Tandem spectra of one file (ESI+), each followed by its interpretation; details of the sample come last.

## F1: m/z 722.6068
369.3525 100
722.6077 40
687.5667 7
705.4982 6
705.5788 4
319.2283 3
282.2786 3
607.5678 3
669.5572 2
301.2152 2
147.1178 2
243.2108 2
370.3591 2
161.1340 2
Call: Lipid CE 20:4;O2 (C47H76O4, [M+NH4]+); chains and positions are not fixed. It comes off at 8.7 min.
Fragment ions: 369.3525 C27H45+ | 705.5788 C47H77O4+ loss of NH3 | 722.6077 precursor

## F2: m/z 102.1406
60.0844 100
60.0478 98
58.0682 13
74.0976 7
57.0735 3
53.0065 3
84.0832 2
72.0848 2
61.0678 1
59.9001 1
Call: Unassigned. It comes off at 8.3 min.

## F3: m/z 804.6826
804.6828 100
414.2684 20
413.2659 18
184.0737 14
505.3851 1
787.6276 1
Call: Level 3: PC O-38:0 | C46H94NO7P | [M+H]+. It comes off at 8.4 min.
Fragment ions: 184.0737 C5H15NO4P+ | 413.2659 C19H42O7P+ | 804.6828 precursor

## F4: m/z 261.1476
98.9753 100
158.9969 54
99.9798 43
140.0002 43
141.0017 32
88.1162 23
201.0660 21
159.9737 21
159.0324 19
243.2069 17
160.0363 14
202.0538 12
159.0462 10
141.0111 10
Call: Not annotated. It comes off at 8.5 min.

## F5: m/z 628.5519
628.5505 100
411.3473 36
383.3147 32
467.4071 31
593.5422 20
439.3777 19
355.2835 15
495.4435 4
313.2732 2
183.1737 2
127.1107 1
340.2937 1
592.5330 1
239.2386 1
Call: Ion formula C37H74NO6+; adduct and structure open. Likely class: Glycerolipids. It comes off at 8.2 min.
Fragment ions: 183.1737 C12H23O+ | 313.2732 C19H37O3+ | 355.2835 C21H39O4+ | 383.3147 C23H43O4+ | 411.3473 C25H47O4+ | 439.3777 C27H51O4+ loss of C10H23NO2 | 495.4435 C31H59O4+ loss of C6H15NO2 | 628.5505 precursor

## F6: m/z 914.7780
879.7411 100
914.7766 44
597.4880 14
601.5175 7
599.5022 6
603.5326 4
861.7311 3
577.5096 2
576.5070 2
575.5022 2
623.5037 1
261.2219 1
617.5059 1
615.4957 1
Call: C57H104NO7+; most likely C57H100O7 as [M+NH4]+. No structure assigned. Likely class: Glycerolipids. It comes off at 9.1 min.
Fragment ions: 597.4880 C39H65O4+ | 599.5022 C39H67O4+ | 601.5175 C39H69O4+ | 879.7411 C57H99O6+ loss of H2O + NH3 | 914.7766 precursor

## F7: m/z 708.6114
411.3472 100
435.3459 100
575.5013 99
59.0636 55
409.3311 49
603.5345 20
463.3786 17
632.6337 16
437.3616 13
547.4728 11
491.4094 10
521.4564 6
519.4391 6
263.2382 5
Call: triacylglycerol; TG 40:2; C43H78O6; [M+NH4]+. Sum composition; the individual chains are not resolved. It comes off at 8.9 min.
Fragment ions: 263.2382 C18H31O+ | 409.3311 C25H45O4+ | 411.3472 C25H47O4+ | 435.3459 C27H47O4+ | 437.3616 C27H49O4+ | 463.3786 C29H51O4+ | 491.4094 C31H55O4+ | 519.4391 C33H59O4+ loss of C10H23NO2 | 521.4564 C33H61O4+ loss of C10H21NO2 | 547.4728 C35H63O4+ loss of C8H19NO2 | 575.5013 C37H67O4+ loss of C6H15NO2 | 603.5345 C39H71O4+ loss of C4H11NO2

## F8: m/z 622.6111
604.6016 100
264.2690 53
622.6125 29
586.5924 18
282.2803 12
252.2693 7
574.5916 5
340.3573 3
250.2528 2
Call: Head-group and chain ions give ceramide: Cer 18:1;O2/22:0, C40H79NO3, [M+H]+. It comes off at 8.4 min.
Fragment ions: 252.2693 C17H34N+ | 264.2690 C18H34N+ | 282.2803 C18H36NO+ | 574.5916 C39H76NO+ loss of CH4O2 | 586.5924 C40H76NO+ loss of 2 H2O | 604.6016 C40H78NO2+ loss of H2O | 622.6125 precursor

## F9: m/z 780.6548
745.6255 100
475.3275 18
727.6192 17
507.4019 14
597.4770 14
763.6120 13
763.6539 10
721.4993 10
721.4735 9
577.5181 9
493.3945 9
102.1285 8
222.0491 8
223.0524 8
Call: No annotation. It comes off at 8.6 min.

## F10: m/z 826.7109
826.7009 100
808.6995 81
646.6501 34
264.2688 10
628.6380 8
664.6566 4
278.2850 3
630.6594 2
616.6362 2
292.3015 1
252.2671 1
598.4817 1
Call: C49H96NO8+; most likely C49H95NO8 as [M+H]+. No structure assigned. Likely class: Sphingolipids. It comes off at 8.5 min.
Fragment ions: 264.2688 C18H34N+ | 278.2850 C19H36N+ | 628.6380 C43H82NO+ loss of C6H14O7 | 646.6501 C43H84NO2+ loss of C6H12O6 | 808.6995 C49H94NO7+ loss of H2O

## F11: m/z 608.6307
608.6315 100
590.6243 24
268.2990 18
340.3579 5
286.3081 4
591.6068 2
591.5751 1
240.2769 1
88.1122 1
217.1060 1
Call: C40H82NO2+; most likely C40H81NO2 as [M+H]+. No structure assigned. It comes off at 8.9 min.
Structure candidates for C40H81NO2 [M+H]+, most likely first: N-[(2S,3R)-3-hydroxyoctadecan-2-yl]docosanamide, CCCCCCCCCCCCCCCCCCCCCC(=O)NC(C)C(O)CCCCCCCCCCCCCCC (0.30) | CCCCCCCCCCCCCCCCCCCCCC(=O)NC(CO)CCCCCCCCCCCCCCCC (in silico) (0.05) | something else (0.65)
Fragment ions: 268.2990 C18H38N+ | 340.3579 C22H46NO+ | 590.6243 C40H80NO+ loss of H2O | 591.6068 C40H79O2+ loss of NH3 | 608.6315 precursor

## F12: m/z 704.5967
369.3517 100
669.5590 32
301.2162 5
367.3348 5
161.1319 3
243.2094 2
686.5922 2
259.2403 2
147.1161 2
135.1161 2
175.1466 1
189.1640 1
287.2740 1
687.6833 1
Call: Lipid CE 20:5;O (C47H74O3, [M+NH4]+); chains and positions are not fixed. It comes off at 9.0 min.
Fragment ions: 301.2162 C20H29O2+ | 367.3348 C27H43+ | 369.3517 C27H45+ | 669.5590 C47H73O2+ loss of H2O + NH3

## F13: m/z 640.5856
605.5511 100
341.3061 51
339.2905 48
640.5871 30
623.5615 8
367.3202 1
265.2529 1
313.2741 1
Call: Lipid: DG 18:0_18:1 (C39H74O5, [M+NH4]+). It comes off at 8.4 min.
Fragment ions: 339.2905 C21H39O3+ | 341.3061 C21H41O3+ | 605.5511 C39H73O4+ loss of H2O + NH3 | 623.5615 C39H75O5+ loss of NH3 | 640.5871 precursor

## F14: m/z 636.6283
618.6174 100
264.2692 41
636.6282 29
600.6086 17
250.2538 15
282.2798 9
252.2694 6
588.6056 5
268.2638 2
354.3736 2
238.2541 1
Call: Fragments are those of a ceramide. Mass fits Cer 41:1;O2, C41H81NO3, as [M+H]+. It comes off at 8.7 min.
Fragment ions: 250.2538 C17H32N+ | 252.2694 C17H34N+ | 264.2692 C18H34N+ | 282.2798 C18H36NO+ | 588.6056 C40H78NO+ loss of CH4O2 | 600.6086 C41H78NO+ loss of 2 H2O | 618.6174 C41H80NO2+ loss of H2O | 636.6282 precursor

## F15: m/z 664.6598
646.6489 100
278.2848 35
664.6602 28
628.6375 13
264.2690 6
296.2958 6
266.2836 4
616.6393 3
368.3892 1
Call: C43H86NO3+; most likely C43H85NO3 as [M+H]+. No structure assigned. It comes off at 9.0 min.
Fragment ions: 264.2690 C18H34N+ | 278.2848 C19H36N+ | 296.2958 C19H38NO+ | 628.6375 C43H82NO+ loss of 2 H2O | 646.6489 C43H84NO2+ loss of H2O | 664.6602 precursor

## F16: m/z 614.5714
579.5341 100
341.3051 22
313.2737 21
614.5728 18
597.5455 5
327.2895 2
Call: [M+NH4]+ of DG 16:0_18:0, C37H72O5 (rule-based lipid annotation). It comes off at 8.4 min.
Fragment ions: 313.2737 C19H37O3+ | 341.3051 C21H41O3+ | 579.5341 C37H71O4+ loss of H2O + NH3 | 597.5455 C37H73O5+ loss of NH3 | 614.5728 precursor

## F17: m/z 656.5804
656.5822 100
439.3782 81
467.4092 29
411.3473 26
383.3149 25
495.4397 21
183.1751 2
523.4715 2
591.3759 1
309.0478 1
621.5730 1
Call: Level 3: TG 36:0 | C39H74O6 | [M+NH4]+. It comes off at 8.7 min.
Fragment ions: 383.3149 C23H43O4+ | 411.3473 C25H47O4+ | 439.3782 C27H51O4+ | 467.4092 C29H55O4+ loss of C10H23NO2 | 495.4397 C31H59O4+ loss of C8H19NO2 | 656.5822 precursor

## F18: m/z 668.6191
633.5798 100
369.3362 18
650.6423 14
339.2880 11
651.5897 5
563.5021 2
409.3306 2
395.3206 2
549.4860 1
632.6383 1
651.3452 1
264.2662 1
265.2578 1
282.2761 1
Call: C41H82NO5+; most likely C41H78O5 as [M+NH4]+. No structure assigned. It comes off at 8.6 min.
Fragment ions: 339.2880 C21H39O3+ | 369.3362 C23H45O3+ | 633.5798 C41H77O4+ loss of H2O + NH3 | 651.5897 C41H79O5+ loss of NH3

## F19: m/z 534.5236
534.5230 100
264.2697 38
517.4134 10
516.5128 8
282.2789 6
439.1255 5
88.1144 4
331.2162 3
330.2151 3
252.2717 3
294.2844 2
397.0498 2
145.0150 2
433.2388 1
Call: [M+H-H2O]+ of Cer 18:1;O2/17:0, C35H69NO3 (rule-based lipid annotation). Double-bond positions are not determined. It comes off at 8.5 min.
Fragment ions: 264.2697 C18H34N+ | 282.2789 C18H36NO+ | 516.5128 C35H66NO+ loss of H2O | 534.5230 precursor

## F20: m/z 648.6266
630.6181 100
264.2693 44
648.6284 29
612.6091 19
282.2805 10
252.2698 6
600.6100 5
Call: Lipid: Cer 18:1;O2/24:1 (C42H81NO3, [M+H]+). It comes off at 8.4 min.
Fragment ions: 252.2698 C17H34N+ | 264.2693 C18H34N+ | 282.2805 C18H36NO+ | 600.6100 C41H78NO+ loss of CH4O2 | 612.6091 C42H78NO+ loss of 2 H2O | 630.6181 C42H80NO2+ loss of H2O | 648.6284 precursor

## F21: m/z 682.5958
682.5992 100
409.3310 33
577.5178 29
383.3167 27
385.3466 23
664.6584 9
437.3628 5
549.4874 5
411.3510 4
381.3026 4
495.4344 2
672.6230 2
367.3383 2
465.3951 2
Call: Lipid: TG 38:1 (C41H76O6, [M+NH4]+). It comes off at 8.8 min.
Fragment ions: 367.3383 C27H43+ | 381.3026 C23H41O4+ | 383.3167 C23H43O4+ | 409.3310 C25H45O4+ | 411.3510 C25H47O4+ | 437.3628 C27H49O4+ | 465.3951 C29H53O4+ | 549.4874 C35H65O4+ loss of C6H15NO2 | 577.5178 C37H69O4+ loss of C4H11NO2 | 682.5992 precursor

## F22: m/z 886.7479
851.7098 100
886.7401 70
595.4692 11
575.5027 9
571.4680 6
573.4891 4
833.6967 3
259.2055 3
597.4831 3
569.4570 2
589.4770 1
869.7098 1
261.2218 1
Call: Unknown. It comes off at 8.8 min.

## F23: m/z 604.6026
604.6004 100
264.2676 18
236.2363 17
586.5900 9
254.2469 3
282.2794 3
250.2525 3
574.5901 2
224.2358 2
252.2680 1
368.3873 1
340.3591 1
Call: Ion formula C40H78NO2+; adduct and structure open. Likely class: Sphingolipids. It comes off at 8.5 min.
Fragment ions: 236.2363 C16H30N+ | 250.2525 C17H32N+ | 252.2680 C17H34N+ | 254.2469 C16H32NO+ | 264.2676 C18H34N+ | 282.2794 C18H36NO+ | 574.5901 C39H76NO+ loss of CH2O | 586.5900 C40H76NO+ loss of H2O | 604.6004 precursor

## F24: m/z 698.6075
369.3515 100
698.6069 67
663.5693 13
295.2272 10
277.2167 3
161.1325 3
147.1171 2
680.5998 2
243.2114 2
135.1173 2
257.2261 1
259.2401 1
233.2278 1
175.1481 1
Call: C45H80NO4+; most likely C45H76O4 as [M+NH4]+. No structure assigned. Likely class: Steroids and steroid derivatives. It comes off at 8.5 min.
Fragment ions: 295.2272 C18H31O3+ | 369.3515 C27H45+ | 663.5693 C45H75O3+ loss of H2O + NH3 | 698.6069 precursor

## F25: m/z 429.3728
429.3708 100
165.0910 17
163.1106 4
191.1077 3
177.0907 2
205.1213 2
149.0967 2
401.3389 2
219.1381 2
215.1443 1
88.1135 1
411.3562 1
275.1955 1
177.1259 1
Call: Ion formula C29H49O2+; adduct and structure open. Likely class: Prenol lipids. It comes off at 8.5 min.
Structure candidates, most likely first: Cc1c(C)c2c(c(C)c1O)C=CC(C)(CCCC(C)CCCC(C)CCCC(C)C)O2 as [M+H]+ (0.12) | Tocopherylquinone, CC1=C(C)C(=O)C(CCC(C)(O)CCCC(C)CCCC(C)CCCC(C)C)=C(C)C1=O as [M+H-H2O]+ (0.09) | Cc1c(C)c2c(c(C)c1O)CCC(C)(CCCC(C)CCCC(C)CCCC(C)(C)O)O2 as [M+H-H2O]+ (0.04) | 13-hydroxy-alpha-tocopherol, Cc1c(C)c2c(c(C)c1O)CCC(C)(CCCC(C)CCCC(C)CCCC(C)CO)O2 as [M+H-H2O]+ (0.03) | something else (0.72)
Fragment ions: 149.0967 C10H13O+ | 165.0910 C10H13O2+ | 177.0907 C11H13O2+ | 191.1077 C12H15O2+ | 205.1213 C13H17O2+ | 215.1443 C15H19O+ | 219.1381 C14H19O2+ | 429.3708 precursor

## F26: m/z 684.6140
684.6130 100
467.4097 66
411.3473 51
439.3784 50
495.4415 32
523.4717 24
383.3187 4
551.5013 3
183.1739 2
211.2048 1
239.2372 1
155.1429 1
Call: triacylglycerol; TG 38:0; C41H78O6; [M+NH4]+. It comes off at 9.1 min.
Fragment ions: 383.3187 C23H43O4+ | 411.3473 C25H47O4+ | 439.3784 C27H51O4+ | 467.4097 C29H55O4+ | 495.4415 C31H59O4+ loss of C10H23NO2 | 523.4717 C33H63O4+ loss of C8H19NO2 | 551.5013 C35H67O4+ loss of C6H15NO2 | 684.6130 precursor

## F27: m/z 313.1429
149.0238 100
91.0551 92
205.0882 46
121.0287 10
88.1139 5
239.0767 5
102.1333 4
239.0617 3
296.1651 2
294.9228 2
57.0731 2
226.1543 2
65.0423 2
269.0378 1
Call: Not annotated. It comes off at 8.7 min.

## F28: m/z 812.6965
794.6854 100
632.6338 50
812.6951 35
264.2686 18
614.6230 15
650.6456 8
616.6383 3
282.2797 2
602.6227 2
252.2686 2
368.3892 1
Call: C48H94NO8+; most likely C48H93NO8 as [M+H]+. No structure assigned. Likely class: Sphingolipids. It comes off at 8.3 min.
Fragment ions: 264.2686 C18H34N+ | 614.6230 C42H80NO+ loss of C6H14O7 | 632.6338 C42H82NO2+ loss of C6H12O6 | 650.6456 C42H84NO3+ loss of C6H10O5 | 794.6854 C48H92NO7+ loss of H2O | 812.6951 precursor

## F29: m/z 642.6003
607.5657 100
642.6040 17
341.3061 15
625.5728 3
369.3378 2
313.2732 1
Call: Tentative composition C39H80NO5+. It comes off at 8.8 min.
Fragment ions: 341.3061 C21H41O3+ | 607.5657 C39H75O4+ loss of H2O + NH3 | 642.6040 precursor

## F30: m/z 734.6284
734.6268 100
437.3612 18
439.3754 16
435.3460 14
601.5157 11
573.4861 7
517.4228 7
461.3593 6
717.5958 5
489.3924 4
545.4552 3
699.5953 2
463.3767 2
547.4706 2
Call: Ion formula C45H84NO6+; adduct and structure open. It comes off at 9.0 min.
Fragment ions: 435.3460 C27H47O4+ | 437.3612 C27H49O4+ | 463.3767 C29H51O4+ | 489.3924 C31H53O4+ | 517.4228 C33H57O4+ | 545.4552 C35H61O4+ loss of C10H23NO2 | 547.4706 C35H63O4+ loss of C10H21NO2 | 573.4861 C37H65O4+ loss of C8H19NO2 | 699.5953 C45H79O5+ loss of H2O + NH3 | 734.6268 precursor

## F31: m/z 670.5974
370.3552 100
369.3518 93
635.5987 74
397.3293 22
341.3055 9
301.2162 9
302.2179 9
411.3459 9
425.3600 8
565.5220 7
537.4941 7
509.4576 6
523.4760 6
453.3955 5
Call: Lipid: TG 37:0 (C40H76O6, [M+NH4]+). Sum composition; the individual chains are not resolved. It comes off at 8.9 min.
Fragment ions: 301.2162 C20H29O2+ | 341.3055 C21H41O3+ | 397.3293 C24H45O4+ | 411.3459 C25H47O4+ | 453.3955 C28H53O4+ | 509.4576 C32H61O4+ loss of C8H19NO2 | 523.4760 C33H63O4+ loss of C7H17NO2 | 565.5220 C36H69O4+ loss of C4H11NO2

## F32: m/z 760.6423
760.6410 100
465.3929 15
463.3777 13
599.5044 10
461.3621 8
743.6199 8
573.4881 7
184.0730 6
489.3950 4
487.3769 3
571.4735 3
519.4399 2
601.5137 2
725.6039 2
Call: Level 3: TG 44:4 | C47H82O6 | [M+NH4]+. It comes off at 9.1 min.
Fragment ions: 461.3621 C29H49O4+ | 463.3777 C29H51O4+ | 465.3929 C29H53O4+ | 487.3769 C31H51O4+ | 489.3950 C31H53O4+ | 519.4399 C33H59O4+ | 571.4735 C37H63O4+ loss of C10H23NO2 | 573.4881 C37H65O4+ loss of C10H21NO2 | 599.5044 C39H67O4+ loss of C8H19NO2 | 743.6199 C47H83O6+ loss of NH3 | 760.6410 precursor

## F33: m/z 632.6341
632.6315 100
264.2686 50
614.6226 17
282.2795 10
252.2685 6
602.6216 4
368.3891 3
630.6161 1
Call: Ion formula C42H82NO2+; adduct and structure open. Likely class: Sphingolipids. It comes off at 8.9 min.
Fragment ions: 252.2685 C17H34N+ | 264.2686 C18H34N+ | 282.2795 C18H36NO+ | 368.3891 C24H50NO+ | 602.6216 C41H80NO+ loss of CH2O | 614.6226 C42H80NO+ loss of H2O | 632.6315 precursor

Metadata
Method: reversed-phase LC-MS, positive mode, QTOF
Run type: pooled QC
Project: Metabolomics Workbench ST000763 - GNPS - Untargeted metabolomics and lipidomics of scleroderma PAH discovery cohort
